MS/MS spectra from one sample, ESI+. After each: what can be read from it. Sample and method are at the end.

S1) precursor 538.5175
264.270 / 1.00 = C18H34N+
282.279 / 0.26 = C18H36NO+
265.270 / 0.21
252.271 / 0.13
293.128 / 0.06
123.037 / 0.06
307.162 / 0.06
365.098 / 0.06
283.276 / 0.05
209.082 / 0.05
264.080 / 0.05
95.007 / 0.05
259.137 / 0.05
345.113 / 0.05
82.068 / 0.05
81.069 / 0.04
351.205 / 0.04
259.846 / 0.04
Assignment: Fragments are those of a ceramide. Mass fits Cer 18:1;O2/16:0, C34H67NO3, as [M+H]+. Eluted at 12.0 min.

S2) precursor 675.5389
184.073 / 1.00
133.085 / 0.13
185.072 / 0.11
247.008 / 0.06
469.192 / 0.06
425.208 / 0.05
98.986 / 0.05
315.000 / 0.05
613.338 / 0.05
222.885 / 0.04
104.103 / 0.04
193.087 / 0.04 = C11H13O3+
283.971 / 0.04
Assignment: Level 3: SM 32:1;O2 | C37H75N2O6P | [M+H]+. Eluted at 7.8 min.

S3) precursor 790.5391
184.072 / 1.00
649.516 / 0.25
650.516 / 0.13
185.076 / 0.13
191.127 / 0.07 = C9H19O4+
103.076 / 0.05 = C5H11O2+
339.289 / 0.04 = C21H39O3+
89.062 / 0.04
177.113 / 0.04
133.083 / 0.04
Assignment: Composition C45H77NO8P+; not identified further. Likely class: Glycerophospholipids. Eluted at 9.8 min.

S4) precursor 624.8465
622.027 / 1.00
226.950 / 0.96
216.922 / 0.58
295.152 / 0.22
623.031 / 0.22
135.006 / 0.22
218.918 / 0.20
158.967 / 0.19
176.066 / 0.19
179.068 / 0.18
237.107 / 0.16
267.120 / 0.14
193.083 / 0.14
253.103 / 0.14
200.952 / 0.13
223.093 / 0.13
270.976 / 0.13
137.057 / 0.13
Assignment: Not annotated. Eluted at 10.7 min.

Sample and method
Organism: Mus musculus
MS platform: maXis 4G
Preparation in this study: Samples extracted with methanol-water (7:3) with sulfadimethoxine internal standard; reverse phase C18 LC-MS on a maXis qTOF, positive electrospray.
This injection: material: gallbladder; extract: methanol-water (7:3); treatment: glycocholic acid gavage
Dataset: Bile acids gavage experiment
